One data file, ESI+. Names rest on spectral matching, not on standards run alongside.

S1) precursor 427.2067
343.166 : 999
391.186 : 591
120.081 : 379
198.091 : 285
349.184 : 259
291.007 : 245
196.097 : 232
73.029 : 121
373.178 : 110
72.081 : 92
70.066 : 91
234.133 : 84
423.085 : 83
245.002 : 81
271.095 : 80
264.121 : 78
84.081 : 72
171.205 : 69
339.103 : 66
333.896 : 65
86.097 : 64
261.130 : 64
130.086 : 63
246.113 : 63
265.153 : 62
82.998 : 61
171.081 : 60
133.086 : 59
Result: Ion C20H31N2O8+, likely [M+H]+ of C20H30N2O8; structure open. Estimated probability 0.91. Elutes at 1.8 min.
Peak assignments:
- 70.066 C4H8N+
- 72.081 C4H10N+
- 73.029 C3H5O2+
- 82.998 H3O5+
- 84.081 C5H10N+
- 86.097 C5H12N+
- 120.081 C8H10N+
- 130.086 C6H12NO2+
- 171.081 C12H11O+
- 196.097 C10H14NO3+
- 198.091 C13H12NO+
- 234.133 C10H20NO5+ loss of C10H11NO3
- 246.113 C14H16NO3+ loss of C6H15NO5
- 265.153 C14H21N2O3+ loss of C6H10O5
- 343.166 C19H23N2O4+ loss of CH8O4
- 349.184 C16H29O8+ loss of C4H2N2
- 373.178 C20H25N2O5+ loss of 3 H2O
- 391.186 C20H27N2O6+ loss of 2 H2O
Ranked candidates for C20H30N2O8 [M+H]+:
- CC(C)C(NC(=O)C(Cc1ccccc1)NCC(=O)C(O)C(O)C(O)CO)C(=O)O (in silico): 13%
- not listed: 87%

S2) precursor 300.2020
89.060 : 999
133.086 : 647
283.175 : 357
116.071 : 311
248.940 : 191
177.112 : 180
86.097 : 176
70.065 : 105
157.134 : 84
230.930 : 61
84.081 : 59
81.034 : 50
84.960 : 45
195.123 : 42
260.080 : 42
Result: Ion formula C12H30NO7+; adduct and structure open. Estimated probability 1.00. Elutes at 1.9 min.
Peak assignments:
- 81.034 C5H5O+
- 89.060 C4H9O2+
- 195.123 C8H19O5+ loss of C4H11NO2
- 283.175 C12H27O7+ loss of NH3

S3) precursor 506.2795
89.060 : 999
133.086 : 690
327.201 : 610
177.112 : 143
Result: Ion C20H44NO13+, likely [M+NH4]+ of C20H40O13; structure open. Estimated probability 0.96. Elutes at 1.9 min.
Peak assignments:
- 89.060 C4H9O2+
- 177.112 C8H17O4+
- 327.201 C14H31O8+ loss of C6H13NO5
Ranked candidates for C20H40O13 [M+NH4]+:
- OCCOCCOCCOCCOCCOCCOCCOC1OC(CO)C(O)C(O)C1O (in silico): 20%
- not listed: 80%

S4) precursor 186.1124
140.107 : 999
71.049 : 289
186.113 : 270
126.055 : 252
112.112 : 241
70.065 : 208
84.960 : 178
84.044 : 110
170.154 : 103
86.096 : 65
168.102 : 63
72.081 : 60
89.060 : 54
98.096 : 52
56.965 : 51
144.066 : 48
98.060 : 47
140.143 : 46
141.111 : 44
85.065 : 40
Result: Ion formula C9H16NO3+; adduct and structure open. Estimated probability 1.00. Elutes at 1.9 min.
Peak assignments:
- 70.065 C4H8N+ loss of C5H8O3
- 71.049 C4H7O+ loss of C5H9NO2
- 72.081 C4H10N+ loss of C5H6O3
- 84.044 C4H6NO+ loss of C5H10O2
- 85.065 C5H9O+ loss of C4H7NO2
- 86.096 C5H12N+ loss of C4H4O3
- 89.060 C4H9O2+ loss of C5H7NO
- 98.060 C5H8NO+ loss of C4H8O2
- 98.096 C6H12N+ loss of C3H4O3
- 112.112 C7H14N+ loss of C2H2O3
- 126.055 C6H8NO2+ loss of C3H8O
- 140.107 C8H14NO+ loss of CH2O2
- 144.066 C6H10NO3+ loss of C3H6
- 168.102 C9H14NO2+ loss of H2O
- 186.113 C9H16NO3+ (precursor)

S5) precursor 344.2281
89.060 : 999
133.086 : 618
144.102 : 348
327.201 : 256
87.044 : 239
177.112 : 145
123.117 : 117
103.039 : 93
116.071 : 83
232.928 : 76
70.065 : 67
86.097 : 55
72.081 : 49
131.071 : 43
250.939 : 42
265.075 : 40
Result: Ion formula C14H34NO8+; adduct and structure open. Class: Organooxygen compounds. Estimated probability 1.00. Elutes at 2.0 min.
Peak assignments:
- 87.044 C4H7O2+
- 89.060 C4H9O2+
- 103.039 C4H7O3+
- 123.117 C9H15+
- 131.071 C6H11O3+
- 177.112 C8H17O4+ loss of C6H17NO4
- 327.201 C14H31O8+ loss of NH3

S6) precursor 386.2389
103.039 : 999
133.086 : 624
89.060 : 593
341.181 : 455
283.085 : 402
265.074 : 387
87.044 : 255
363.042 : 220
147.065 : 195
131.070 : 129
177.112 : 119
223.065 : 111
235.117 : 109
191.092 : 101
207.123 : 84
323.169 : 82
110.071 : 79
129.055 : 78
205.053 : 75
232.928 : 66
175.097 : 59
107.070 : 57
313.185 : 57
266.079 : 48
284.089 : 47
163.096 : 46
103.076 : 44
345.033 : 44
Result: Ion C16H36NO9+, likely [M+NH4]+ of C16H32O9; structure open. Estimated probability 0.93. Elutes at 2.0 min.
Peak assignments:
- 87.044 C4H7O2+
- 89.060 C4H9O2+
- 103.039 C4H7O3+
- 103.076 C5H11O2+
- 107.070 C4H11O3+
- 129.055 C6H9O3+
- 131.070 C6H11O3+
- 147.065 C6H11O4+
- 163.096 C7H15O4+
- 175.097 C8H15O4+
- 177.112 C8H17O4+
- 191.092 C8H15O5+ loss of C8H21NO4
- 207.123 C9H19O5+ loss of C7H17NO4
- 313.185 C13H29O8+ loss of C3H7NO
- 323.169 C14H27O8+ loss of C2H9NO
- 341.181 C14H29O9+ loss of C2H7N
Ranked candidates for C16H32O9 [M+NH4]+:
- CCOC(=O)COCCOCCOCCOCCOCCOCCO: 14%
- not listed: 86%

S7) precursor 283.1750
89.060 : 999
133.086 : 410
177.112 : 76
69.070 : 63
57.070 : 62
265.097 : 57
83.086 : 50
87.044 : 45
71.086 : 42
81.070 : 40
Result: [M+H]+ of C12H26O7. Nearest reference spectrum Hexaethylene glycol, OCCOCCOCCOCCOCCOCCO; the fit is partial, so an isomer is as likely. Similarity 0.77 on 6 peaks. Elutes at 2.1 min.
Peak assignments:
- 87.044 C4H7O2+ loss of C8H20O5
- 89.060 C4H9O2+ loss of C8H18O5
- 177.112 C8H17O4+ loss of C4H10O3

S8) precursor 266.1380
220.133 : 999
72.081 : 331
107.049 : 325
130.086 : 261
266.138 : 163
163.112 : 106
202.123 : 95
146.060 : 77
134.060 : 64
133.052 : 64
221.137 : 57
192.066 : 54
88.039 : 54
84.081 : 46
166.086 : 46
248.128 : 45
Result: Ion formula C14H20NO4+; adduct and structure open. Estimated probability 0.99. Elutes at 2.1 min.
Peak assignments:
- 72.081 C4H10N+ loss of C10H10O4
- 84.081 C5H10N+ loss of C9H10O4
- 88.039 C3H6NO2+ loss of C11H14O2
- 107.049 C7H7O+ loss of C7H13NO3
- 130.086 C6H12NO2+ loss of C8H8O2
- 134.060 C8H8NO+ loss of C6H12O3
- 146.060 C9H8NO+ loss of C5H12O3
- 163.112 C11H15O+ loss of C3H5NO3
- 166.086 C9H12NO2+ loss of C5H8O2
- 192.066 C10H10NO3+ loss of C4H10O
- 202.123 C13H16NO+ loss of CH2O2 + H2O
- 220.133 C13H18NO2+ loss of CH2O2
- 248.128 C14H18NO3+ loss of H2O
- 266.138 C14H20NO4+ (precursor)

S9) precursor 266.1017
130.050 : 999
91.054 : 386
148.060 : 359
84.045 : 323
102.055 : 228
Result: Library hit: N-Phenylacetylglutamic acid; C13H15NO5; [M+H]+; O=C(O)CCC(NC(=O)Cc1ccccc1)C(=O)O. Elutes at 2.2 min.
Peak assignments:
- 84.045 C4H6NO+ loss of C9H10O4
- 91.054 C7H7+ benzyl/tropylium
- 102.055 C4H8NO2+ loss of C9H8O3
- 130.050 C5H8NO3+ loss of C8H8O2
- 148.060 C5H10NO4+ loss of C8H6O

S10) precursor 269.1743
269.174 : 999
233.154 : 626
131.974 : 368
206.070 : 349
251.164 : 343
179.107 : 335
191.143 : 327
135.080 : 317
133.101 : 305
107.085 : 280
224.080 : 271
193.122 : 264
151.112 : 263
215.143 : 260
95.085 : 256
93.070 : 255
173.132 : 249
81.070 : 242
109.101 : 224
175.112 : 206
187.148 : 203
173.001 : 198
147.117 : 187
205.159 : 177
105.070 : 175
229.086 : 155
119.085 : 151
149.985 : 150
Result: Ion formula C15H25O4+; adduct and structure open. Estimated probability 0.99. Elutes at 2.3 min.
Peak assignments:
- 81.070 C6H9+ loss of C9H16O4
- 93.070 C7H9+ loss of C8H16O4
- 95.085 C7H11+ loss of C8H14O4
- 105.070 C8H9+ loss of C7H16O4
- 107.085 C8H11+ loss of C7H14O4
- 109.101 C8H13+ loss of C7H12O4
- 119.085 C9H11+ loss of C6H14O4
- 135.080 C9H11O+ loss of C6H14O3
- 147.117 C11H15+ loss of C4H10O4
- 151.112 C10H15O+ loss of C5H10O3
- 173.132 C13H17+ loss of C2H8O4
- 175.112 C12H15O+ loss of C3H10O3
- 179.107 C11H15O2+ loss of C4H10O2
- 187.148 C14H19+ loss of CH6O4
- 191.143 C13H19O+ loss of C2H6O3
- 193.122 C12H17O2+ loss of C3H8O2
- 205.159 C14H21O+ loss of CH2O2 + H2O
- 215.143 C15H19O+ loss of 3 H2O
- 233.154 C15H21O2+ loss of 2 H2O
- 251.164 C15H23O3+ loss of H2O
- 269.174 C15H25O4+ (precursor)

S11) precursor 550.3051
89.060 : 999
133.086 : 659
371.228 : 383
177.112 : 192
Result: Ion C22H48NO14+, likely [M+NH4]+ of C22H44O14; structure open. Estimated probability 0.99. Elutes at 2.3 min.
Peak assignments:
- 89.060 C4H9O2+
- 177.112 C8H17O4+
- 371.228 C16H35O9+ loss of C6H13NO5
Ranked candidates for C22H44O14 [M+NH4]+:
- OCCOCCOCCOCCOCCOCCOCCOCCOC1OC(CO)C(O)C(O)C1O (in silico): 20%
- not listed: 80%

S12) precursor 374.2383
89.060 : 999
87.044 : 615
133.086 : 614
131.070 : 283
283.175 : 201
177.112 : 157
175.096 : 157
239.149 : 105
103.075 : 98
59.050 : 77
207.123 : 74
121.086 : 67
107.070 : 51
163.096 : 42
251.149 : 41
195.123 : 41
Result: Ion C15H36NO9+, likely [M+NH4]+ of C15H32O9; structure open. Estimated probability 0.94. Elutes at 2.3 min.
Peak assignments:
- 59.050 C3H7O+
- 87.044 C4H7O2+
- 89.060 C4H9O2+
- 103.075 C5H11O2+
- 107.070 C4H11O3+
- 121.086 C5H13O3+
- 131.070 C6H11O3+
- 163.096 C7H15O4+
- 175.096 C8H15O4+ loss of C7H21NO5
- 177.112 C8H17O4+ loss of C7H19NO5
- 195.123 C8H19O5+ loss of C7H17NO4
- 239.149 C10H23O6+ loss of C5H13NO3
- 283.175 C12H27O7+ loss of C3H9NO2
Ranked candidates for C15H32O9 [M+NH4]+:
- OCCOCCOCCOCCOCCOCCOCC(O)CO: 16%
- not listed: 84%

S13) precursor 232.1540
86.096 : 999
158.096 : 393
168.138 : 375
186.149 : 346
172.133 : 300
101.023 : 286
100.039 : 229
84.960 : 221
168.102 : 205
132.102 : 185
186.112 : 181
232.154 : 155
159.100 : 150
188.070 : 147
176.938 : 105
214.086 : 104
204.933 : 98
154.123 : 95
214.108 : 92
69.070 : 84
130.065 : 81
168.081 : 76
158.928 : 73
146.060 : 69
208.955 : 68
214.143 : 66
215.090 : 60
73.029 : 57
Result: Ion formula C11H22NO4+; adduct and structure open. Estimated probability 1.00. Elutes at 2.3 min.
Peak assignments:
- 69.070 C5H9+ loss of C6H13NO4
- 73.029 C3H5O2+ loss of C8H17NO2
- 86.096 C5H12N+ loss of C6H10O4
- 100.039 C4H6NO2+ loss of C7H16O2
- 101.023 C4H5O3+ loss of C7H17NO
- 130.065 C9H8N+ loss of C2H14O4
- 132.102 C6H14NO2+ loss of C5H8O2
- 154.123 C9H16NO+ loss of C2H6O3
- 168.102 C9H14NO2+ loss of C2H8O2
- 168.138 C10H18NO+ loss of CH2O2 + H2O
- 172.133 C9H18NO2+ loss of C2H4O2
- 186.112 C9H16NO3+ loss of C2H6O
- 186.149 C10H20NO2+ loss of CH2O2
- 214.143 C11H20NO3+ loss of H2O
- 232.154 C11H22NO4+ (precursor)

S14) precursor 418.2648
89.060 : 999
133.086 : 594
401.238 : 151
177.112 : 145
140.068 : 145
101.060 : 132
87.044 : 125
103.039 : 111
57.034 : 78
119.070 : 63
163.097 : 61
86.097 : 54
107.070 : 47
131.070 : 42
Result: Ion C17H40NO10+, likely [M+NH4]+ of C17H36O10; structure open. Estimated probability 0.98. Elutes at 2.3 min.
Peak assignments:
- 57.034 C3H5O+
- 87.044 C4H7O2+
- 89.060 C4H9O2+
- 101.060 C5H9O2+
- 103.039 C4H7O3+
- 107.070 C4H11O3+
- 119.070 C5H11O3+
- 131.070 C6H11O3+
- 163.097 C7H15O4+
- 177.112 C8H17O4+
- 401.238 C17H37O10+ loss of NH3

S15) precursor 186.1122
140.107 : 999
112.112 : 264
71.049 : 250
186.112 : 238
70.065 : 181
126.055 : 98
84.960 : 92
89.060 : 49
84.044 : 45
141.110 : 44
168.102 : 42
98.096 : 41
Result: Ion formula C9H16NO3+; adduct and structure open. Estimated probability 1.00. Elutes at 2.5 min.
Peak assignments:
- 70.065 C4H8N+ loss of C5H8O3
- 71.049 C4H7O+ loss of C5H9NO2
- 84.044 C4H6NO+ loss of C5H10O2
- 89.060 C4H9O2+ loss of C5H7NO
- 98.096 C6H12N+ loss of C3H4O3
- 112.112 C7H14N+ loss of C2H2O3
- 126.055 C6H8NO2+ loss of C3H8O
- 140.107 C8H14NO+ loss of CH2O2
- 168.102 C9H14NO2+ loss of H2O
- 186.112 C9H16NO3+ (precursor)

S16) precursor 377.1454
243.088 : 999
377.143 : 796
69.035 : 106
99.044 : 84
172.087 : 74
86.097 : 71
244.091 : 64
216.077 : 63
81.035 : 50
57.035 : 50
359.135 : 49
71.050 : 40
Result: C17H20N4O6, seen as [M+H]+. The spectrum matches Riboflavin, Cc1cc2nc3c(O)nc(=O)nc-3n(CC(O)C(O)C(O)CO)c2cc1C (MSI level 2). Elutes at 2.5 min.
Peak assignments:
- 99.044 C5H7O2+
- 172.087 C10H10N3+
- 216.077 C11H10N3O2+ loss of C6H11NO4
- 359.135 C17H19N4O5+ loss of H2O
- 377.143 C17H21N4O6+ (precursor)

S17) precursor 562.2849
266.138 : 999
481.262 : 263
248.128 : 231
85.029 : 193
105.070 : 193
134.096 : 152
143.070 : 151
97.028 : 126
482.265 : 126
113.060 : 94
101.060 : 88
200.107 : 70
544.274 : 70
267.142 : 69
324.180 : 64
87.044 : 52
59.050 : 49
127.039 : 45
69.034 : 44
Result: Ion C26H44NO12+, likely [M+H]+ of C26H43NO12; structure open. Estimated probability 0.94. Elutes at 2.5 min.
Peak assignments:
- 59.050 C3H7O+
- 69.034 C4H5O+
- 85.029 C4H5O2+
- 87.044 C4H7O2+
- 97.028 C5H5O2+
- 101.060 C5H9O2+
- 105.070 C8H9+
- 113.060 C6H9O2+
- 127.039 C6H7O3+
- 134.096 C9H12N+
- 143.070 C7H11O3+
- 200.107 C13H14NO+
- 248.128 C14H18NO3+
- 266.138 C14H20NO4+
- 324.180 C17H26NO5+
- 481.262 C22H41O11+ loss of C4H3NO
- 544.274 C26H42NO11+ loss of H2O

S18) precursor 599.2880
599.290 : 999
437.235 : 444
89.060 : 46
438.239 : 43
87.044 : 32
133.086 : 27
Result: Ion C24H48NaO15+, likely [M+Na]+ of C24H48O15; structure open. Another ion of the same compound would help confirm this. Estimated probability 0.92. Elutes at 2.5 min.
Peak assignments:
- 87.044 C4H7O2+
- 89.060 C4H9O2+
- 437.235 C18H38NaO10+ loss of C6H10O5
- 599.290 C24H48NaO15+ (precursor)

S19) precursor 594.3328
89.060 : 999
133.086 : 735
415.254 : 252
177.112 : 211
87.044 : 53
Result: Ion C24H52NO15+, likely [M+NH4]+ of C24H48O15; structure open. Estimated probability 0.99. Elutes at 2.5 min.
Peak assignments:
- 87.044 C4H7O2+
- 89.060 C4H9O2+
- 177.112 C8H17O4+
- 415.254 C18H39O10+ loss of C6H13NO5
Ranked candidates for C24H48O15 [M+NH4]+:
- OCCOCCOCCOCCOCCOCCOCCOCCOCCOC1OC(CO)C(O)C(O)C1O (in silico): 21%
- not listed: 79%

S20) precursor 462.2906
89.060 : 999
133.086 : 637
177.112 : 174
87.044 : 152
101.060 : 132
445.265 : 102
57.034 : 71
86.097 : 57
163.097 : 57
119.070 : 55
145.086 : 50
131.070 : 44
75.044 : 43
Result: Ion formula C19H44NO11+; adduct and structure open. Estimated probability 0.98. Elutes at 2.5 min.
Peak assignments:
- 57.034 C3H5O+
- 75.044 C3H7O2+
- 87.044 C4H7O2+
- 89.060 C4H9O2+
- 101.060 C5H9O2+
- 119.070 C5H11O3+
- 131.070 C6H11O3+
- 145.086 C7H13O3+
- 163.097 C7H15O4+
- 177.112 C8H17O4+
- 445.265 C19H41O11+ loss of NH3

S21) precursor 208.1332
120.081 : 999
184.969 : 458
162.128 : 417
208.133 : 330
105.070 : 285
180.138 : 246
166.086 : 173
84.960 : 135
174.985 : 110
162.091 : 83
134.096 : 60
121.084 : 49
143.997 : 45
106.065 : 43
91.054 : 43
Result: Ion formula C12H18NO2+; adduct and structure open. Estimated probability 1.00. Elutes at 2.5 min.
Peak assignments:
- 91.054 C7H7+ loss of C5H11NO2
- 105.070 C8H9+ loss of C4H9NO2
- 106.065 C7H8N+ loss of C5H10O2
- 120.081 C8H10N+ loss of C4H8O2
- 134.096 C9H12N+ loss of C3H6O2
- 162.091 C10H12NO+ loss of C2H6O
- 162.128 C11H16N+ loss of CH2O2
- 166.086 C9H12NO2+ loss of C3H6
- 180.138 C11H18NO+ loss of CO
- 208.133 C12H18NO2+ (precursor)

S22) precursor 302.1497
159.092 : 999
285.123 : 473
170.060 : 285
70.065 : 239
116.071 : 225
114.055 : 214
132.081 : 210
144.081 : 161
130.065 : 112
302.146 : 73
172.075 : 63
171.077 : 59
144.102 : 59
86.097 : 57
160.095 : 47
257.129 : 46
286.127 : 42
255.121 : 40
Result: Formula C16H19N3O3, ion [M+H]+. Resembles trp-pro (NC(Cc1c[nH]c2ccccc12)C(=O)N1CCCC1C(=O)O) but not peak for peak; possibly an isomer. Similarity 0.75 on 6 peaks. Elutes at 2.5 min.
Peak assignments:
- 132.081 C9H10N+ loss of C7H10N2O3
- 144.081 C10H10N+ loss of C6H10N2O3
- 159.092 C10H11N2+ loss of C6H9NO3
- 170.060 C11H8NO+ loss of C5H12N2O2
- 257.129 C15H17N2O2+ loss of CH3NO
- 285.123 C16H17N2O3+ loss of NH3

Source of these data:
Species: Homo sapiens
Acquired on: Q Exactive
Study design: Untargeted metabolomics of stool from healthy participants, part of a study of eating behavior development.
Material: stool
Clinical group: healthy
Extract: ethanol-water (9:1)
Method: C18 RP-UHPLC, Q Exactive, positive mode
Project: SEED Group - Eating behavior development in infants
Tags: Metabolomics
